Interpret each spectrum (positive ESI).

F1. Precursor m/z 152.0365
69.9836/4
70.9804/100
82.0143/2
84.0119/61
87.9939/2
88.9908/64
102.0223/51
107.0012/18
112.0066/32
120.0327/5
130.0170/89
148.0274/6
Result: Not annotated. It comes off at 3.0 min.

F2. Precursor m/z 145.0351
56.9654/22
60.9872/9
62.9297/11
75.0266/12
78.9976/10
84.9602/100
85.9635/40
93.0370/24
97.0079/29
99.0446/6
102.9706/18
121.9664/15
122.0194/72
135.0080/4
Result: No confident match or formula. It comes off at 3.0 min.

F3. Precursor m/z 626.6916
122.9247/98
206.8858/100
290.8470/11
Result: Not annotated. It comes off at 3.1 min.

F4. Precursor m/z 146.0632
55.0549/37 <C4H7+ (loss of C2H5NOS)>
58.0658/5 <C3H8N+ (loss of C3H4OS)>
61.0113/21 <C2H5S+ (loss of C4H7NO)>
65.0062/12 <CH5OS+ (loss of C5H7N)>
72.0814/100 <C4H10N+ (loss of C2H2OS)>
75.0269/4 <C3H7S+ (loss of C3H5NO)>
82.0657/13 <C5H8N+ (loss of CH4OS)>
84.0813/13 <C5H10N+ (loss of CH2OS)>
87.0268/12 <C4H7S+ (loss of C2H5NO)>
98.0605/8 <C5H8NO+ (loss of CH4S)>
101.0423/9 <C5H9S+ (loss of CH3NO)>
112.1124/17
129.1388/8
146.0634/12 <C6H12NOS+ precursor>
Result: The ion is C6H12NOS+. Likely class: Sulfoxides. It comes off at 3.2 min.

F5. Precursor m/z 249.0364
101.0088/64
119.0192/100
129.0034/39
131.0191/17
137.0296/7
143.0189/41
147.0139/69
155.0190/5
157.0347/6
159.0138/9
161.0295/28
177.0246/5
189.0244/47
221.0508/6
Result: Not annotated. It comes off at 3.2 min.

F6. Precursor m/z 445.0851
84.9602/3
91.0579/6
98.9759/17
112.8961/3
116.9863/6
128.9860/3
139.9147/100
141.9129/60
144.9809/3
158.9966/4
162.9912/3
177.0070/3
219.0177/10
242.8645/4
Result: No annotation. It comes off at 3.3 min.

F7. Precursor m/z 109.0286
53.0393/40 <C4H5+ (loss of C2O2)>
55.0185/15 <C3H3O+ (loss of C3H2O)>
55.0549/5
55.9683/3
63.0174/2
65.0394/3
67.0298/12
67.0549/43
68.0501/6
79.0548/14
81.0341/100 <C5H5O+ (loss of CO)>
81.0704/15
94.0419/5
109.0288/52 <C6H5O2+ precursor>
Result: The ion is C6H5O2+. It comes off at 3.3 min.
Chance of each structure: 5-Hydroxymethyl-2-furancarboxaldehyde, O=Cc1ccc(CO)o1 as [M+H-H2O]+, p=21%; 1,4-benzoquinone, O=C1C=CC(=O)C=C1 as [M+H]+, p=4%; other, p=75%

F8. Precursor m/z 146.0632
55.0549/100 <C4H7+ (loss of C2H5NOS)>
58.9957/7 <C2H3S+ (loss of C4H9NO)>
61.0113/59 <C2H5S+ (loss of C4H7NO)>
65.0062/36 <CH5OS+ (loss of C5H7N)>
70.0657/9 <C4H8N+ (loss of C2H4OS)>
72.0814/7 <C4H10N+ (loss of C2H2OS)>
75.0270/11 <C3H7S+ (loss of C3H5NO)>
81.0341/14 <C5H5O+ (loss of CH7NS)>
82.0657/47 <C5H8N+ (loss of CH4OS)>
87.0269/33 <C4H7S+ (loss of C2H5NO)>
98.0605/22 <C5H8NO+ (loss of CH4S)>
101.0424/30 <C5H9S+ (loss of CH3NO)>
129.0370/9 <C6H9OS+ (loss of NH3)>
146.0635/37 <C6H12NOS+ precursor>
Result: The ion is C6H12NOS+. Likely class: Sulfoxides. It comes off at 3.3 min.

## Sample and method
Species: Arabidopsis thaliana
MS platform: Q Exactive
Study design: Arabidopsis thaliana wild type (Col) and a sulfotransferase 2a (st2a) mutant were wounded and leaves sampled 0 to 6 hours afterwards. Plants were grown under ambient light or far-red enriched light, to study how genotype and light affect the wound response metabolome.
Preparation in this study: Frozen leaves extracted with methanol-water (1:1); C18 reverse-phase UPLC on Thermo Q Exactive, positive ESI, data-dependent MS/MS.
Setting: far-red enriched light
Extract: methanol-water (1:1)
Method: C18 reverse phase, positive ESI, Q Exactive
Time: 3 h after wounding
Material: leaves
Treatment: wounding
Genotype: wild type (Col)
Study: Athaliana WT mutant 0-6h positive mode
